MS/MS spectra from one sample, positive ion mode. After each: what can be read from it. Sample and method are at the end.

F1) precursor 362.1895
(84.0459 247)
(101.0719 231) C4H9N2O+
(102.0559 370) C4H8NO2+
(110.0718 215) C5H8N3+
(112.0747 236)
(136.0780 196)
(140.0708 999) C7H10NO2+
(197.1288 368) C10H17N2O2+
(200.1305 205) C13H16N2+•
(203.1020 762) C8H15N2O4+
-> Ion C15H28N3O7+, likely [M+H]+ of C15H27N3O7; structure open. Estimated probability 0.90. RT 155 s.
Structure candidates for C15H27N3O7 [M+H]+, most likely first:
- Thr-Glu-Leu, CC(C)CC(NC(=O)C(CCC(=O)O)NC(=O)C(N)C(C)O)C(=O)O: 0.16
- Thr-Glu-Ile, CCC(C)C(NC(=O)C(CCC(=O)O)NC(=O)C(N)C(C)O)C(=O)O: 0.14
- none of these: 0.70

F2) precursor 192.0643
(91.0551 130) C7H7+
(101.0383 71) C8H5+
(104.0504 65) C7H6N+
(117.0584 89)
(118.0637 101)
(128.0493 999) C9H6N+
(129.0469 144)
(132.0434 92)
(146.0595 432) C9H8NO+
(147.0629 54)
-> [M+H]+ of (2-oxo-2,3-dihydro-1H-indol-3-yl)acetic acid (C10H9NO3); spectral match. O=C(O)CC1C(=O)Nc2ccccc21 The spectrum does not separate it from 2-oxo-1,2,3,4-tetrahydroquinoline-4-carboxylic acid (O=C1CC(C(=O)O)c2ccccc2N1). Compound class: Indoles and derivatives. RT 190 s.

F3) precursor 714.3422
(120.0812 325) C8H10N+
(136.0762 653) C8H10NO+
(157.1313 182)
(187.1438 631) C9H19N2O2+
(205.0979 311) C11H13N2O2+
(215.1379 999)
(221.0895 182)
(280.1282 260)
(435.2249 259)
(500.2101 322) C19H30N7O9+
-> Ion C34H48N7O10+, likely [M+H]+ of C34H47N7O10; structure open. Estimated probability 0.93. RT 224 s.

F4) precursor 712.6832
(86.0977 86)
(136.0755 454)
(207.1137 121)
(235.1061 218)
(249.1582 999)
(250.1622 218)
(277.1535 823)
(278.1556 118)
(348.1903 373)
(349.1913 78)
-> Unassigned. RT 228 s.

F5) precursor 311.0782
(92.0507 350)
(108.0452 862) C6H6NO+
(110.0613 84)
(127.0522 81)
(141.0530 201) C5H7N3O2+•
(154.0619 243) C6H8N3O2+
(156.0134 112)
(156.0762 999) C6H10N3O2+
(157.0763 76)
(173.0587 241) C9H7N3O+•
-> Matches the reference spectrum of Sulfadimethoxine. Formula C12H14N4O4S, ion [M+H]+, structure COc1cc(NS(=O)(=O)c2ccc(N)cc2)nc(OC)n1. Ambiguous: Sulfadoxine (COc1ncnc(NS(=O)(=O)c2ccc(N)cc2)c1OC) fits too. (Benzenoids / Benzene and substituted derivatives). RT 258 s.

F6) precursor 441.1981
(117.0338 50) C8H5O+
(145.0286 456) C9H5O2+
(146.0314 41)
(149.0604 50) C9H9O2+
(177.0538 999) C10H9O3+
(178.0583 107)
(265.1484 38)
-> Tentative: Diferuloyl putrescine (C24H28N2O6, [M+H]+), COc1cc(C=CC(=O)NCCCCNC(=O)C=Cc2ccc(O)c(OC)c2)ccc1O, or a close isomer. Class: Benzenoids > Phenols. RT 260 s.

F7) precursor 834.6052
(337.2477 64)
(355.2604 873)
(356.2638 195)
(373.2727 999) C24H37O3+
(374.2761 197)
(391.2822 203)
(392.2888 71)
(426.3205 703) C24H44NO5+
(427.3236 147)
(431.2724 259) C33H35+
-> Ion formula C48H84NO10+; adduct and structure open. Likely class: Steroids and steroid derivatives. Estimated probability 0.97. RT 301 s.

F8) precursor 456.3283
(85.0298 665)
(121.1025 199)
(135.1207 239)
(144.1018 443) C7H14NO2+
(147.1147 310)
(149.1323 181) C11H17+
(181.1216 149) C11H17O2+
(277.2157 662) C18H29O2+
(361.2325 192)
(456.3345 999) C25H46NO6+ precursor
-> CAR 18:2;O2, C25H45NO6, [M+H]+; acylcarnitine by its class-specific fragments. RT 341 s.

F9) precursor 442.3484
(85.0287 999) C4H5O2+
(95.0871 100)
(99.0838 73)
(109.1042 108)
(123.1177 77) C9H15+
(133.0988 71)
(144.1033 290)
(161.1320 113) C12H17+
(175.1521 94)
(442.3477 340) C25H48NO5+ precursor
-> Level 3: CAR 18:1;O | C25H47NO5 | [M+H]+. Only the carbons, unsaturation and extra oxygens of the chain are known. RT 346 s.

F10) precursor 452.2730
(95.0889 148)
(104.1065 615) C5H14NO+
(124.9992 365) C2H6O4P+
(135.1169 158) C10H15+
(155.0090 161)
(184.0735 644) C5H15NO4P+
(237.2190 114)
(311.2578 999) C19H35O3+
(312.2560 103)
(313.2614 214)
-> Ion formula C21H43NO7P+; adduct and structure open. Likely class: Glycerophospholipids. Estimated probability 0.99. RT 368 s.

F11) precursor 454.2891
(95.0857 123) C7H11+
(97.1009 32)
(109.1017 79) C8H13+
(239.2342 65)
(257.2459 93)
(282.2769 172)
(311.2551 32)
(313.2718 999)
(314.2740 215)
-> LPE 16:0, C21H44NO7P, [M+H]+; lysophosphatidylethanolamine by its class-specific fragments. RT 387 s.

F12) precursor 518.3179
(86.0975 77)
(104.1077 189) C5H14NO+
(124.9999 43)
(146.9810 649) C2H5NaO4P+
(184.0726 999)
(313.2713 628)
(314.2757 138)
(459.2471 243) C21H41NaO7P+
(460.2497 81)
(518.3149 71)
-> Ion formula C24H50NNaO7P+; adduct and structure open. Likely class: Glycerophospholipids. Estimated probability 1.00. RT 391 s.

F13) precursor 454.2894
(95.0868 45)
(98.9854 58)
(109.1023 38)
(155.0108 41) C3H8O5P+
(239.2345 39)
(282.2770 266)
(283.2805 56)
(313.2716 999)
(314.2753 191)
-> [M+H]+ of LPE 16:0, C21H44NO7P (rule-based lipid annotation). Branching and the place of the chain on the backbone are not determined. RT 394 s.

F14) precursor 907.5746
(313.2714 477)
(314.2755 103)
(393.2352 57)
(436.2801 242) C21H43NO6P+
(437.2808 58)
(454.2902 999)
(455.2937 238)
(456.2985 35)
-> Ion formula C42H89N2O14P2+; adduct and structure open. Likely class: Glycerophospholipids. Estimated probability 1.00. RT 394 s.

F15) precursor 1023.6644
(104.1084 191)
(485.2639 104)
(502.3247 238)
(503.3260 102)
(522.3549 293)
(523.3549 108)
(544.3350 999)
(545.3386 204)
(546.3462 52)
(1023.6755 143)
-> Unknown. RT 408 s.

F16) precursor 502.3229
(86.0999 76)
(104.1075 637) C5H14NO+
(105.1143 44)
(146.9813 176) C2H5NaO4P+
(184.0723 57)
(195.0010 55)
(443.2515 999) C21H41NaO6P+
(444.2544 241)
(445.2675 74) C21H43NaO6P+
(459.2510 116)
-> Level 3: C24H50NO6P | [M+Na]+ | LPC O-16:1 or isomer. (ether lysophosphatidylcholine) May be an in-source fragment of F15. RT 409 s.

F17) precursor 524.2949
(88.0414 55)
(104.1073 277) C5H14NO+
(135.1132 54)
(155.0099 59) C3H8O5P+
(184.0721 999) C9H12O4+•
(265.2483 56)
(337.2693 109)
(339.2872 515)
(340.2914 145)
(352.2833 60) C21H38NO3+
-> Lipid LPS 18:1 (C24H46NO9P, [M+H]+); chains and positions are not fixed. Estimated probability 0.93. RT 420 s.

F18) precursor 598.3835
(104.1078 208) C5H14NO+
(125.0013 44)
(184.0723 999) C9H12O4+•
(185.0784 33)
(339.2896 206) C21H39O3+
(598.3844 117) C32H57NO7P+ precursor
-> Lipid: LPC 24:5 (C32H56NO7P, [M+H]+). RT 421 s.

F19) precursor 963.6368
(341.3038 330) C21H41O3+
(342.3059 77)
(421.2683 31)
(464.3110 195)
(465.3148 42)
(482.3221 999)
(483.3259 241)
(484.3291 45)
-> Ion formula C46H97N2O14P2+; adduct and structure open. Likely class: Glycerophospholipids. Estimated probability 0.95. RT 430 s.

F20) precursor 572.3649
(86.0959 51) C5H12N+
(104.1083 699)
(105.1091 62)
(140.0671 104)
(146.9818 430) C2H5NaO4P+
(367.3201 177)
(368.3219 57)
(513.2941 999) C25H47NaO7P+
(514.2968 249)
(572.3664 89) C28H56NNaO7P+ precursor
-> Ion C28H56NNaO7P+, likely [M+Na]+ of C28H56NO7P; structure open. Likely class: Glycerophospholipids. Estimated probability 0.98. RT 444 s.

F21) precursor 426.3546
(85.0292 999) C4H5O2+
(97.1032 76)
(111.0814 67) C7H11O+
(121.1028 79)
(135.1184 104)
(144.1013 416) C7H14NO2+
(149.1288 110)
(151.0756 201) C9H11O2+
(209.1942 61)
(426.3575 482) C25H48NO4+ precursor
-> Ion formula C25H48NO4+; adduct and structure open. Likely class: Fatty Acyls. Estimated probability 1.00. RT 444 s.

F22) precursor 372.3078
(81.0715 411)
(91.0556 360)
(93.0707 411) C7H9+
(95.0862 999) C7H11+
(105.0707 352) C8H9+
(109.1014 671) C8H13+
(119.0867 377)
(121.1016 508) C9H13+
(133.1013 494) C10H13+
(147.1176 429) C11H15+
-> Lipid MG 18:2 (C21H38O4, [M+NH4]+), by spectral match. Class: monoacylglycerol. RT 468 s.

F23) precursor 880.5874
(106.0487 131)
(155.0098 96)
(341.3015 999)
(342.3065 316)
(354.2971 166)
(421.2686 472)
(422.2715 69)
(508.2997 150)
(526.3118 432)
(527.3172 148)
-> Unknown. RT 476 s.

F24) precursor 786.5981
(184.0720 999) C9H12O4+•
(185.0738 60)
(403.2800 385)
(404.2817 145)
-> PC 36:2, C44H84NO8P, [M+H]+; phosphatidylcholine by its class-specific fragments. Sum composition; the individual chains are not resolved. RT 486 s.

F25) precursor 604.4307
(104.1083 212)
(124.9994 58) C2H6O4P+
(184.0729 999) C5H15NO4P+
(185.0746 88)
(341.2971 67)
(342.3092 48)
(586.4271 66)
(604.4336 114) C32H63NO7P+ precursor
-> lysophosphatidylcholine; LPC 24:2; C32H62NO7P; [M+H]+. Double-bond position and branching are not determined. RT 499 s.

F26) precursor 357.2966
(79.0547 262) C6H7+
(93.0703 564) C7H9+
(95.0864 895) C7H11+
(97.0656 247) C6H9O+
(97.1016 250) C7H13+
(107.0872 785)
(109.1010 628) C8H13+
(121.1013 999) C9H13+
(135.1170 770) C10H15+
(149.1322 406) C11H17+
-> Ion C21H41O4+, likely [M+H]+ of C21H40O4; structure open. Likely class: Glycerolipids. Estimated probability 0.95. RT 502 s.

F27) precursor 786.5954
(184.0721 999) C9H12O4+•
(185.0769 38)
(379.2798 49)
(429.2953 614) C20H46O7P+
(430.2976 205)
(431.2521 152)
(431.3089 33)
(432.2536 34)
-> Fragments are those of a phosphatidylcholine. Mass fits PC 36:2, C44H84NO8P, as [M+H]+. Sum composition; the individual chains are not resolved. RT 503 s.

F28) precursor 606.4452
(95.0841 32)
(104.1082 247)
(173.1327 33)
(181.0864 46) C10H13O3+
(184.0722 999) C9H12O4+•
(195.0953 30)
(327.2089 44) C18H32O3P+
(447.2246 33)
(545.3491 30)
-> lysophosphatidylcholine; LPC 24:1; C32H64NO7P; [M+H]+. RT 541 s.

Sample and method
Source: Mus musculus
MS platform: maXis 4G
Treatment: vehicle
Material: colon
Extract: methanol-water (7:3)
Project: Bile acids gavage experiment
